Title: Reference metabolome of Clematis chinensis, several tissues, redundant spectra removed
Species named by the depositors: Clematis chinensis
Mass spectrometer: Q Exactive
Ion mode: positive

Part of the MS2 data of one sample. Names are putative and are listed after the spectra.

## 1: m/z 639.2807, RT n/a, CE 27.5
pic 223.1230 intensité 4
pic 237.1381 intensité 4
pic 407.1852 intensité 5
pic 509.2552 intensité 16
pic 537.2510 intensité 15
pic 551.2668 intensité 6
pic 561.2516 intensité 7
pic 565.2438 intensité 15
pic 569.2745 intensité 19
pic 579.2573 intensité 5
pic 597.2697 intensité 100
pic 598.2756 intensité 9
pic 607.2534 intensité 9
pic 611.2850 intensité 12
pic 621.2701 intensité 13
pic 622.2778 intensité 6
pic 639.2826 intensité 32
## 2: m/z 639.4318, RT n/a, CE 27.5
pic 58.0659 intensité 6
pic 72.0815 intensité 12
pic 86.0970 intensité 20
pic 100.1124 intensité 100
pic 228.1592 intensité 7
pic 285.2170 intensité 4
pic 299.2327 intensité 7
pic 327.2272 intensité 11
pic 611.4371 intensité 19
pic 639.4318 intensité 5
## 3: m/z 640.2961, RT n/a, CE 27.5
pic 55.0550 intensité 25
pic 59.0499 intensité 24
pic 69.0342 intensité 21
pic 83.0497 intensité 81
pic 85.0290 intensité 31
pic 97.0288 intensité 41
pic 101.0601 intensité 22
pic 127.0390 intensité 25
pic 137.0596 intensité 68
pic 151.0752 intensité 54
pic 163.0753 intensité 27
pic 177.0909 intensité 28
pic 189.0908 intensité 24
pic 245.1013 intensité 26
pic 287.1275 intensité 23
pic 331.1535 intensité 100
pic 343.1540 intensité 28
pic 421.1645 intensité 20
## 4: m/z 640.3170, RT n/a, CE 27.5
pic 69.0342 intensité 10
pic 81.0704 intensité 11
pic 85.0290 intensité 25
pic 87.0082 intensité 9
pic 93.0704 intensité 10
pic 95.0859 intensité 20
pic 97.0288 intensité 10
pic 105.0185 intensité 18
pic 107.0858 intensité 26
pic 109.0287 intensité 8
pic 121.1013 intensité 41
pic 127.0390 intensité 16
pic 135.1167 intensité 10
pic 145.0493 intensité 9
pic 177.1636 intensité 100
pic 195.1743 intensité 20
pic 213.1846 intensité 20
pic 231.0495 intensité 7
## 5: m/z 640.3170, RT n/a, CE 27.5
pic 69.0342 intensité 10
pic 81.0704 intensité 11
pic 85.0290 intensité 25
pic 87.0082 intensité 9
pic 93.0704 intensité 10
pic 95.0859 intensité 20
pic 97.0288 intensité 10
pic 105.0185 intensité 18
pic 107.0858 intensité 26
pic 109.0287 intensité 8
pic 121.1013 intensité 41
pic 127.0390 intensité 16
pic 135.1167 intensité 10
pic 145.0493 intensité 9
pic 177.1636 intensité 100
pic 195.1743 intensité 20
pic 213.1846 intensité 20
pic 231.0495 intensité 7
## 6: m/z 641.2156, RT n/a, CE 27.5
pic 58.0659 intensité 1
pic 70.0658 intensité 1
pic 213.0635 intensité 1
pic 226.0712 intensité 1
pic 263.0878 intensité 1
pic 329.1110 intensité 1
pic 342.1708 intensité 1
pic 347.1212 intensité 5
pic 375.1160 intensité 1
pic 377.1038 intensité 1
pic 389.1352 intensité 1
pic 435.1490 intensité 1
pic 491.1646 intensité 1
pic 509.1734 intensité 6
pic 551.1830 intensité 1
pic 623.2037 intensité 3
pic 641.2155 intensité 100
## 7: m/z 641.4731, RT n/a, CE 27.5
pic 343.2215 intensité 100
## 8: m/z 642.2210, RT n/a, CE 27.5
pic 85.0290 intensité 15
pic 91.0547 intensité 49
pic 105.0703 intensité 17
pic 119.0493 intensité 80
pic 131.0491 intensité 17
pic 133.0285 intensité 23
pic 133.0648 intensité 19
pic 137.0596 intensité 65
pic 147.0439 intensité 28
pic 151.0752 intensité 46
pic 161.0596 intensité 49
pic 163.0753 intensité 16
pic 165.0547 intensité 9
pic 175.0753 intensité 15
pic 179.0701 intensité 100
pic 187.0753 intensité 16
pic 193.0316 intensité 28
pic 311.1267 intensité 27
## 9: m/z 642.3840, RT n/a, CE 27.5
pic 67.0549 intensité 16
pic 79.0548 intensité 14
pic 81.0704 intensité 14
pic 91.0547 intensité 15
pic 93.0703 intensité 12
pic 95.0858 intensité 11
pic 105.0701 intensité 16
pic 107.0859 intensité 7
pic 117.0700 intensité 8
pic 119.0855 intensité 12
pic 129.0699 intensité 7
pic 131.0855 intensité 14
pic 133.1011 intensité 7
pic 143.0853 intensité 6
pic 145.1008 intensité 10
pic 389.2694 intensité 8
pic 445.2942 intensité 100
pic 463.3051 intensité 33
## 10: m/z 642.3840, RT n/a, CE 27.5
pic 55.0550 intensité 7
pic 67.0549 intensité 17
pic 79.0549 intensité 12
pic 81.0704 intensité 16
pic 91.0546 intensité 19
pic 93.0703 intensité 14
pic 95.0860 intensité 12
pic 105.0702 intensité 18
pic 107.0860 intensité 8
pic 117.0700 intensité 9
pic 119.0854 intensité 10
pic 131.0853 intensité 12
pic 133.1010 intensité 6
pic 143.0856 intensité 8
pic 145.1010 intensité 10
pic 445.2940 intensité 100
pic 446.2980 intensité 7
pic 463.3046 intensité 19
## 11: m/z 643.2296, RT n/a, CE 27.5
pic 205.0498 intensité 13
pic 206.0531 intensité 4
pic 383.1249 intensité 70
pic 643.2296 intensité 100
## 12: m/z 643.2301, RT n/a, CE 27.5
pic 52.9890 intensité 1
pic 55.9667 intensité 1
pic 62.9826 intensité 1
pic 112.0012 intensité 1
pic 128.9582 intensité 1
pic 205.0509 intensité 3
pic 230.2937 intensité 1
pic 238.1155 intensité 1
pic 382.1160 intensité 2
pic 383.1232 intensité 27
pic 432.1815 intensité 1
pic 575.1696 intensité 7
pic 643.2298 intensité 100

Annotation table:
1 (639.2807): Ion formula C36H39N4O7+; adduct and structure open. Class: Tetrapyrroles and derivatives. Confidence 0.94.
Peak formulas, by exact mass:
- 639.2826: C36H39N4O7+ precursor
- 621.2701: C36H37N4O6+ (H2O lost)
- 611.2850: C35H39N4O6+ (CO lost)
- 607.2534: C35H35N4O6+ (CH4O lost)
- 597.2697: C34H37N4O6+ (C2H2O lost)
- 569.2745: C33H37N4O5+ (C3H2O2 lost)
- 565.2438: C33H33N4O5+ (C3H6O2 lost)
- 561.2516: C34H33N4O4+ (C2H6O3 lost)
- 551.2668: C33H35N4O4+ (C3H4O3 lost)
- 537.2510: C32H33N4O4+
- 237.1381: C16H17N2+
- 223.1230: C15H15N2+
2 (639.4318): Likely formula C33H58N4O8 ([M+H]+, ion C33H59N4O8+). Class: Peptidomimetics. Confidence 0.99.
Structure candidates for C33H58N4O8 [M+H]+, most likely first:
- Sporidesmolide-I, CC(C)CC1N=C(O)C(C(C)C)N=C(O)C(C(C)C)OC(=O)C(CC(C)C)N(C)C(=O)C(C(C)C)N=C(O)C(C(C)C)OC1=O 30%
- CC(C)CC1NC(=O)C(C(C)C)NC(=O)CC(C)COC(=O)C(CC(C)C)N(C)C(=O)C(C(C)C)NC(=O)C(C(C)C)OC1=O 15%
- not listed 55%
Peak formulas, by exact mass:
- 639.4318: C33H59N4O8+ precursor
- 611.4371: C32H59N4O7+ (CO lost)
- 327.2272: C17H31N2O4+
- 299.2327: C16H31N2O3+
- 285.2170: C15H29N2O3+
- 228.1592: C12H22NO3+
- 100.1124: C6H14N+
- 86.0970: C5H12N+
- 72.0815: C4H10N+
- 58.0659: C3H8N+
3 (640.2961): Likely formula C31H42O13 ([M+NH4]+, ion C31H46NO13+). Class: 2-arylbenzofuran flavonoids. Confidence 0.97.
Peak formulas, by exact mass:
- 343.1540: C20H23O5+
- 331.1535: C19H23O5+
- 287.1275: C17H19O4+
- 245.1013: C11H17O6+
- 189.0908: C12H13O2+
- 177.0909: C11H13O2+
- 163.0753: C10H11O2+
- 151.0752: C9H11O2+
- 137.0596: C8H9O2+
- 127.0390: C6H7O3+
- 101.0601: C5H9O2+
- 97.0288: C5H5O2+
- 85.0290: C4H5O2+
- 83.0497: C5H7O+
- 69.0342: C4H5O+
- 59.0499: C3H7O+
- 55.0550: C4H7+
4 (640.3170): Likely formula C28H46O15 ([M+NH4]+, ion C28H50NO15+). Class: Prenol lipids. Confidence 0.99.
Peak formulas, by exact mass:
- 231.0495: C9H11O7+
- 213.1846: C13H25O2+
- 195.1743: C13H23O+
- 177.1636: C13H21+
- 145.0493: C6H9O4+
- 135.1167: C10H15+
- 127.0390: C6H7O3+
- 121.1013: C9H13+
- 109.0287: C6H5O2+
- 107.0858: C8H11+
- 105.0185: C3H5O4+
- 97.0288: C5H5O2+
- 95.0859: C7H11+
- 93.0704: C7H9+
- 87.0082: C3H3O3+
- 85.0290: C4H5O2+
- 81.0704: C6H9+
- 69.0342: C4H5O+
5 (640.3170): Likely formula C28H46O15 ([M+NH4]+, ion C28H50NO15+). Class: Prenol lipids.
Peak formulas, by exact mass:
- 231.0495: C9H11O7+
- 213.1846: C13H25O2+
- 195.1743: C13H23O+
- 177.1636: C13H21+
- 145.0493: C6H9O4+
- 135.1167: C10H15+
- 127.0390: C6H7O3+
- 121.1013: C9H13+
- 109.0287: C6H5O2+
- 107.0858: C8H11+
- 105.0185: C3H5O4+
- 97.0288: C5H5O2+
- 95.0859: C7H11+
- 93.0704: C7H9+
- 87.0082: C3H3O3+
- 85.0290: C4H5O2+
- 81.0704: C6H9+
- 69.0342: C4H5O+
6 (641.2156): Best formula C29H34F2N2O12 as [M+H]+; not identified further.
Peak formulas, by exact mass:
- 641.2155: C29H35F2N2O12+ precursor
- 623.2037: C29H33F2N2O11+ (H2O lost)
- 509.1734: C24H27F2N2O8+
- 435.1490: C18H27O12+
- 375.1160: C19H17F2N2O4+
- 347.1212: C18H17F2N2O3+
- 226.0712: C10H12NO5+
- 213.0635: C9H11NO5+•
- 70.0658: C4H8N+
- 58.0659: C3H8N+
7 (641.4731): Unknown.
8 (642.2210): Ion formula C29H40NO13S+; adduct and structure open.
Peak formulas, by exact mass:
- 311.1267: C19H19O4+
- 193.0316: C10H9O2S+
- 187.0753: C12H11O2+
- 179.0701: C10H11O3+
- 175.0753: C11H11O2+
- 165.0547: C9H9O3+
- 163.0753: C10H11O2+
- 161.0596: C10H9O2+
- 151.0752: C9H11O2+
- 147.0439: C9H7O2+
- 137.0596: C8H9O2+
- 133.0648: C9H9O+
- 133.0285: C8H5O2+
- 131.0491: C9H7O+
- 119.0493: C8H7O+
- 105.0703: C8H9+
- 91.0547: C7H7+
- 85.0290: C4H5O2+
9 (642.3840): Likely formula C33H52O11 ([M+NH4]+, ion C33H56NO11+).
Peak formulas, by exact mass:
- 463.3051: C27H43O6+
- 445.2942: C27H41O5+
- 389.2694: C24H37O4+
- 145.1008: C11H13+
- 143.0853: C11H11+
- 133.1011: C10H13+
- 131.0855: C10H11+
- 129.0699: C10H9+
- 119.0855: C9H11+
- 117.0700: C9H9+
- 107.0859: C8H11+
- 105.0701: C8H9+
- 95.0858: C7H11+
- 93.0703: C7H9+
- 91.0547: C7H7+
- 81.0704: C6H9+
- 79.0548: C6H7+
- 67.0549: C5H7+
10 (642.3840): Likely formula C33H52O11 ([M+NH4]+, ion C33H56NO11+). Confidence 0.93.
Peak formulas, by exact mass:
- 463.3046: C27H43O6+
- 445.2940: C27H41O5+
- 145.1010: C11H13+
- 143.0856: C11H11+
- 133.1010: C10H13+
- 131.0853: C10H11+
- 119.0854: C9H11+
- 117.0700: C9H9+
- 107.0860: C8H11+
- 105.0702: C8H9+
- 95.0860: C7H11+
- 93.0703: C7H9+
- 91.0546: C7H7+
- 81.0704: C6H9+
- 79.0549: C6H7+
- 67.0549: C5H7+
- 55.0550: C4H7+
11 (643.2296): No confident match or formula.
12 (643.2301): Not annotated.
